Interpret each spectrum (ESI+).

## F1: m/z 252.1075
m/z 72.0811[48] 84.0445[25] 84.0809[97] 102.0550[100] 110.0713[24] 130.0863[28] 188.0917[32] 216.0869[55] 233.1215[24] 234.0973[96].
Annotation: Ion formula C9H18NO7+; adduct and structure open. This ion alone may not settle the call. RT 0.3 min.
Annotated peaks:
72.0811 = C4H10N+
84.0445 = C4H6NO+
84.0809 = C5H10N+
102.0550 = C4H8NO2+
130.0863 = C6H12NO2+
188.0917 = C8H14NO4+
216.0869 = C9H14NO5+
234.0973 = C9H16NO6+

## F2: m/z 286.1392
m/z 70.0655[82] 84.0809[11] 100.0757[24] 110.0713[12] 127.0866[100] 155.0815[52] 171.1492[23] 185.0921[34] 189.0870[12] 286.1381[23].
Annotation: Ion formula C12H20N3O5+; adduct and structure open. RT 0.3 min.
Annotated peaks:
70.0655 = C4H8N+
84.0809 = C5H10N+
100.0757 = C5H10NO+
110.0713 = C5H8N3+
127.0866 = C6H11N2O+
155.0815 = C7H11N2O2+
171.1492 = C9H19N2O+
185.0921 = C8H13N2O3+
189.0870 = C7H13N2O4+
286.1381 = C12H20N3O5+ (precursor)

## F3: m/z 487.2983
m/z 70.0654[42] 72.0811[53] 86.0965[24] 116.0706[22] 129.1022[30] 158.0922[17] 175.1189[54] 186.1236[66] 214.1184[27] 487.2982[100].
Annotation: Likely formula C20H38N8O6 ([M+H]+, ion C20H39N8O6+). Class: Polypeptides. RT 0.4 min.
Possible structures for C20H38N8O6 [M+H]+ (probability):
CC(C)C(NC(=O)C(N)CC(N)=O)C(=O)NC(C(=O)NC(CCCNC(=N)N)C(=O)O)C(C)C (in silico) (0.10)
CC(C)C(N)C(=O)NC(CC(N)=O)C(=O)NC(C(=O)NC(CCCNC(=N)N)C(=O)O)C(C)C (in silico) (0.03)
other (0.87)
Annotated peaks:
70.0654 = C4H8N+
72.0811 = C4H10N+
86.0965 = C5H12N+
116.0706 = C5H10NO2+
129.1022 = C6H13N2O+
158.0922 = C6H12N3O2+
175.1189 = C6H15N4O2+
186.1236 = C8H16N3O2+
214.1184 = C9H16N3O3+
487.2982 = C20H39N8O6+ (precursor)

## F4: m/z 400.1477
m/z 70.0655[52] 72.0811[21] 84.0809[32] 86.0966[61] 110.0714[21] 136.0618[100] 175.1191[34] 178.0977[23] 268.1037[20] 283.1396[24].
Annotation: Likely formula C15H21N5O8 ([M+H]+, ion C15H22N5O8+). RT 0.5 min.
Possible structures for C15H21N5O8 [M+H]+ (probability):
Nc1ncnc2c1ncn2C1OC(COC2OC(CO)C(O)C2O)C(O)C1O (0.14)
Nc1ncnc2c1ncn2C1OC(CO)C(O)C1OC1OC(CO)C(O)C1O (0.11)
Nc1ncnc2c1ncn2C1OC(CO)C(OC2OC(CO)C(O)C2O)C1O (0.04)
Nc1ncnc2c1ncn2C1OC(COC2OCC(O)C(O)C2O)C(O)C1O (0.04)
OCC1OC(Nc2ncnc3c2ncn3C2OC(CO)C(O)C2O)C(O)C1O (0.03)
other (0.64)
Annotated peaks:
70.0655 = C4H8N+
72.0811 = C4H10N+
84.0809 = C5H10N+
86.0966 = C5H12N+
110.0714 = C5H8N3+
136.0618 = C5H6N5+
175.1191 = C6H15N4O2+
178.0977 = C9H12N3O+
268.1037 = C10H14N5O4+
283.1396 = C12H19N4O4+

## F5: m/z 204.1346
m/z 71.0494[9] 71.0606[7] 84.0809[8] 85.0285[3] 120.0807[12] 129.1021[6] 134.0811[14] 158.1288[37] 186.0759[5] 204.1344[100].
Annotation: Likely formula C8H17N3O3 ([M+H]+, ion C8H18N3O3+). RT 0.4 min.
Possible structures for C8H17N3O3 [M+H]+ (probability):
CN=C(NC)NCCCC(O)C(=O)O (in silico) (0.19)
other (0.81)
Annotated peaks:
71.0494 = C4H7O+
71.0606 = C3H7N2+
84.0809 = C5H10N+
85.0285 = C4H5O2+
129.1021 = C6H13N2O+
134.0811 = C5H12NO3+
158.1288 = C7H16N3O+
204.1344 = C8H18N3O3+ (precursor)

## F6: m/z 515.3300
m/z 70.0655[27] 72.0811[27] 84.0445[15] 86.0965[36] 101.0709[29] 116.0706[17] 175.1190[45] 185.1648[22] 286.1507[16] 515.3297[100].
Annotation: Likely formula C22H42N8O6 ([M+H]+, ion C22H43N8O6+). Class: Polypeptides. RT 0.5 min.
Annotated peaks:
70.0655 = C4H8N+
72.0811 = C4H10N+
84.0445 = C4H6NO+
86.0965 = C5H12N+
101.0709 = C4H9N2O+
116.0706 = C5H10NO2+
175.1190 = C6H15N4O2+
185.1648 = C10H21N2O+
286.1507 = C11H20N5O4+
515.3297 = C22H43N8O6+ (precursor)

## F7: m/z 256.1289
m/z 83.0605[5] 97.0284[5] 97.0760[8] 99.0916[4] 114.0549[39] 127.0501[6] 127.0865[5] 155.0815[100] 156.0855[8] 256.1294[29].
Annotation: Ion formula C11H18N3O4+; adduct and structure open. Class: Carboxylic acids and derivatives. RT 0.4 min.
Annotated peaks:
83.0605 = C4H7N2+
97.0284 = C5H5O2+
97.0760 = C5H9N2+
114.0549 = C5H8NO2+
127.0501 = C5H7N2O2+
127.0865 = C6H11N2O+
155.0815 = C7H11N2O2+
256.1294 = C11H18N3O4+ (precursor)

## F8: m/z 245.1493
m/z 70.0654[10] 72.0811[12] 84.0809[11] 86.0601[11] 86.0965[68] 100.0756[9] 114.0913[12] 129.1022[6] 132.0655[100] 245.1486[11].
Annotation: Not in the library, but it fragments like Leucylproline (CC(C)CC(N)C(=O)N1CCCC1C(=O)O) offset by +15.9949 = +O. (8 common, 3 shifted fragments) Formula C11H20N2O4, [M+H]+. Probably an extra oxygen (hydroxylated or oxidized form); the site is not known. The link is tentative. RT 0.5 min.
Annotated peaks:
70.0654 = C4H8N+
72.0811 = C4H10N+
84.0809 = C5H10N+
86.0601 = C4H8NO+
86.0965 = C5H12N+
100.0756 = C5H10NO+
129.1022 = C6H13N2O+
132.0655 = C5H10NO3+
245.1486 = C11H21N2O4+ (precursor)

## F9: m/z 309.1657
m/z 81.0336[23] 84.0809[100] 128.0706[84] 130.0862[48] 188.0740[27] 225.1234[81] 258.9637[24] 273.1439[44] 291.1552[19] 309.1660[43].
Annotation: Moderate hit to fructosyl-lysine, NC(CCCCNCC(=O)C(O)C(O)C(O)CO)C(=O)O; C12H24N2O7 as [M+H]+. The formula is firmer than the structure. RT 0.3 min.
Annotated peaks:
81.0336 = C5H5O+
84.0809 = C5H10N+
128.0706 = C6H10NO2+
130.0862 = C6H12NO2+
225.1234 = C11H17N2O3+
273.1439 = C12H21N2O5+
291.1552 = C12H23N2O6+
309.1660 = C12H25N2O7+ (precursor)

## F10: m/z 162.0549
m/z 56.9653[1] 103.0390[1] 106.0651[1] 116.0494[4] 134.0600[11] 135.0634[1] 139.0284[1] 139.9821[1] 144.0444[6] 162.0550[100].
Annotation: Ion formula C9H8NO2+; adduct and structure open. RT 0.5 min.
Annotated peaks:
106.0651 = C7H8N+
116.0494 = C8H6N+
134.0600 = C8H8NO+
144.0444 = C9H6NO+
162.0550 = C9H8NO2+ (precursor)

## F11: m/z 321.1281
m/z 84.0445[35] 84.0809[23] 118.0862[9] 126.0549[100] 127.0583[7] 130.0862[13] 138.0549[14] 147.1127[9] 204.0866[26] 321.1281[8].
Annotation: Likely formula C12H20N2O8 ([M+H]+, ion C12H21N2O8+). RT 0.4 min.
Annotated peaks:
84.0445 = C4H6NO+
84.0809 = C5H10N+
118.0862 = C5H12NO2+
126.0549 = C6H8NO2+
130.0862 = C6H12NO2+
138.0549 = C7H8NO2+
147.1127 = C6H15N2O2+
204.0866 = C8H14NO5+
321.1281 = C12H21N2O8+ (precursor)

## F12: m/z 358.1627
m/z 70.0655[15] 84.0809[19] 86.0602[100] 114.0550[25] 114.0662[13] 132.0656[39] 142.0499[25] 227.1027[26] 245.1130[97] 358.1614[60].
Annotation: Likely formula C15H23N3O7 ([M+H]+, ion C15H24N3O7+). RT 0.3 min.
Possible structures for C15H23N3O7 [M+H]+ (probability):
O=C(O)C1CC(O)CN1C(=O)C1CC(O)CN1C(=O)C1CC(O)CN1 (0.23)
CCC(=O)NCC(=O)N1CC(O)CC1C(=O)N1CC(O)CC1C(=O)O (in silico) (0.04)
other (0.73)
Annotated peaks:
70.0655 = C4H8N+
84.0809 = C5H10N+
86.0602 = C4H8NO+
114.0550 = C5H8NO2+
114.0662 = C4H8N3O+
132.0656 = C5H10NO3+
142.0499 = C6H8NO3+
227.1027 = C10H15N2O4+
245.1130 = C10H17N2O5+
358.1614 = C15H24N3O7+ (precursor)

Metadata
Source: Mus musculus
Mass spectrometer: Q Exactive
Preparation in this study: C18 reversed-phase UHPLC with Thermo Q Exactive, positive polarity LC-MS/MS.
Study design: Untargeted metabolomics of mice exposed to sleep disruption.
Treatment: sleep disruption (group not specified)
Method: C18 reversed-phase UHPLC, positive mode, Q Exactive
Strain: C57BL/6N
Study: ONR MouseStudy
